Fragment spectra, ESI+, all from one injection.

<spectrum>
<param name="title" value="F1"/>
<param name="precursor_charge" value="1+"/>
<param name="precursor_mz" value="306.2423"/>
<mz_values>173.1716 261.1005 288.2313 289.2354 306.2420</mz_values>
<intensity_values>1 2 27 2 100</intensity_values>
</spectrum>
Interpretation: Ion formula C19H32NO2+; adduct and structure open. Confidence 0.99. Observed at 4.6 min.
Fragment ions: m/z 306.2420 C19H32NO2+ precursor | m/z 288.2313 C19H30NO+ (H2O lost)

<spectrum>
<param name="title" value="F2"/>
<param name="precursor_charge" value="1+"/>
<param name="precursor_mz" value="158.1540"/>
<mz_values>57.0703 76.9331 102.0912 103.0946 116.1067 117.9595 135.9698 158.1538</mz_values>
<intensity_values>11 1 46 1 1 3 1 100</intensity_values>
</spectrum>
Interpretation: Likely formula C9H19NO ([M+H]+, ion C9H20NO+). Confidence 0.98. Observed at 4.6 min.
Fragment ions: m/z 158.1538 C9H20NO+ precursor | m/z 102.0912 C5H12NO+ (C4H8 lost) | m/z 57.0703 C4H9+

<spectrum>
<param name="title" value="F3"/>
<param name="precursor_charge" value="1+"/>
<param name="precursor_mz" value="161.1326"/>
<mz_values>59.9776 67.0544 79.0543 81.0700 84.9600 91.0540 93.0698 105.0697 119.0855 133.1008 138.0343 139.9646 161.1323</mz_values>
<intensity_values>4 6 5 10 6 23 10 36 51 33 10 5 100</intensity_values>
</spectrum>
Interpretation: Ion formula C12H17+; adduct and structure open. Confidence 1.00. Observed at 4.7 min.
Fragment ions: m/z 161.1323 C12H17+ precursor | m/z 133.1008 C10H13+ (C2H4 lost) | m/z 119.0855 C9H11+ (C3H6 lost) | m/z 105.0697 C8H9+ (C4H8 lost) | m/z 93.0698 C7H9+ (C5H8 lost) | m/z 91.0540 C7H7+ (C5H10 lost) | m/z 81.0700 C6H9+ (C6H8 lost) | m/z 79.0543 C6H7+ (C6H10 lost) | m/z 67.0544 C5H7+ (C7H10 lost)

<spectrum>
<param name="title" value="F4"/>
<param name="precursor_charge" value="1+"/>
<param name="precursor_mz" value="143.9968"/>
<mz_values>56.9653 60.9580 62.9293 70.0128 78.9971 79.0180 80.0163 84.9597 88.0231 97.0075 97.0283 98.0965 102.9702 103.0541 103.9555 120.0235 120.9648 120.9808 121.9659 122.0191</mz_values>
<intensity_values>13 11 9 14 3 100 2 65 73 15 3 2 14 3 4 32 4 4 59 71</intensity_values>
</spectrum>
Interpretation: No confident match or formula. Observed at 4.8 min.

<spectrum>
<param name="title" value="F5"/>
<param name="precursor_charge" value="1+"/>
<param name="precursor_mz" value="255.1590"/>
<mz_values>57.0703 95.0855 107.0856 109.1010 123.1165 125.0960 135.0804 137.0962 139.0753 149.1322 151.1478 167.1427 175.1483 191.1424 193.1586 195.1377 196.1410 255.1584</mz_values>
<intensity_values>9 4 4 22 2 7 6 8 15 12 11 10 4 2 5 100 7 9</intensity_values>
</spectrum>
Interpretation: Likely formula C14H22O4 ([M+H]+, ion C14H23O4+). Confidence 0.91. Observed at 4.8 min.
Fragment ions: m/z 255.1584 C14H23O4+ precursor | m/z 195.1377 C12H19O2+ (C2H4O2 lost) | m/z 193.1586 C13H21O+ (CH2O3 lost) | m/z 167.1427 C11H19O+ (C3H4O3 lost) | m/z 151.1478 C11H19+ | m/z 149.1322 C11H17+ | m/z 139.0753 C8H11O2+ | m/z 137.0962 C9H13O+ | m/z 135.0804 C9H11O+ | m/z 125.0960 C8H13O+ | m/z 109.1010 C8H13+ | m/z 95.0855 C7H11+ | m/z 57.0703 C4H9+

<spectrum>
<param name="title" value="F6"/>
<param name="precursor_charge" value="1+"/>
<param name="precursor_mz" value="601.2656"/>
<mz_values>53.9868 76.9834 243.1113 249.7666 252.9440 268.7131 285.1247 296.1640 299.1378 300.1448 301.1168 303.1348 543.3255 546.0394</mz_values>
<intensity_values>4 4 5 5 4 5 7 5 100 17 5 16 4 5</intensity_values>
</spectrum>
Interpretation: Likely formula C33H36N4O7 ([M+H]+, ion C33H37N4O7+). Confidence 0.92. Observed at 4.8 min.
Fragment ions: m/z 303.1348 C16H19N2O4+ | m/z 300.1448 C14H22NO6+ | m/z 299.1378 C17H19N2O3+ | m/z 296.1640 C19H22NO2+

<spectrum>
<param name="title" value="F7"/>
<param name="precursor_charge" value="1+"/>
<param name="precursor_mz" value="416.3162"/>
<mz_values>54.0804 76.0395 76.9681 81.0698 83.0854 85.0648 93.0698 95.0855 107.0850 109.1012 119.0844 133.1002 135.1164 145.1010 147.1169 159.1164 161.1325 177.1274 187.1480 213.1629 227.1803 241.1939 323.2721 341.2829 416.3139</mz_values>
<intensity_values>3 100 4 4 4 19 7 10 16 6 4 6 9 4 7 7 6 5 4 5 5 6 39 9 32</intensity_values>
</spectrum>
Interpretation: Ion formula C26H42NO3+; adduct and structure open. Confidence 1.00. Observed at 4.8 min.
Fragment ions: m/z 416.3139 C26H42NO3+ precursor | m/z 341.2829 C24H37O+ (C2H5NO2 lost) | m/z 323.2721 C24H35+ (C2H7NO3 lost) | m/z 213.1629 C16H21+ | m/z 187.1480 C14H19+ | m/z 177.1274 C12H17O+ | m/z 161.1325 C12H17+ | m/z 159.1164 C12H15+ | m/z 147.1169 C11H15+ | m/z 145.1010 C11H13+ | m/z 135.1164 C10H15+ | m/z 133.1002 C10H13+ | m/z 109.1012 C8H13+ | m/z 107.0850 C8H11+ | m/z 95.0855 C7H11+ | m/z 93.0698 C7H9+ | m/z 85.0648 C5H9O+ | m/z 83.0854 C6H11+ | m/z 81.0698 C6H9+ | m/z 76.0395 C2H6NO2+

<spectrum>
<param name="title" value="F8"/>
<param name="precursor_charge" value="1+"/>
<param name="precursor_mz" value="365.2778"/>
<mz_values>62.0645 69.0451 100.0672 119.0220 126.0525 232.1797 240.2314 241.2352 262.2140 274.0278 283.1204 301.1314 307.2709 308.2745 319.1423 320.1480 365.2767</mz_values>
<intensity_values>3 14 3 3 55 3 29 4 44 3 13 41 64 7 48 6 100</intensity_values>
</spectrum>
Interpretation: [M+Na]+ of C19H38N2O3: Lauramidopropyl betaine, CCCCCCCCCCCC(=O)NCCC[N+](C)(C)CC(=O)[O-], or an isomer much like it. Confidence 0.98. Observed at 4.9 min.
Possible structures for C19H38N2O3 [M+Na]+ (probability): Lauramidopropyl betaine, CCCCCCCCCCCC(=O)NCCC[N+](C)(C)CC(=O)[O-], p=0.98 | other, p=0.02
Fragment ions: m/z 365.2767 C19H38N2NaO3+ precursor | m/z 307.2709 C17H36N2NaO+ (C2H2O2 lost) | m/z 262.2140 C15H29NNaO+ | m/z 240.2314 C15H30NO+ | m/z 126.0525 C4H9NNaO2+ | m/z 69.0451 C3H5N2+

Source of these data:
Species: Homo sapiens
MS platform: Q Exactive
Preparation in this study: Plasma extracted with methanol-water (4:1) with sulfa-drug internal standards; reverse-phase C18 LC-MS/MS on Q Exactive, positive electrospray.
Run details: method: C18 positive mode Q Exactive; sampling clock time: 5:20; clinical group: sleep deprivation; material: blood plasma; time: Visit1; extract: methanol-water (4:1)
Title: ONR Primary - Human-Plasma
MassIVE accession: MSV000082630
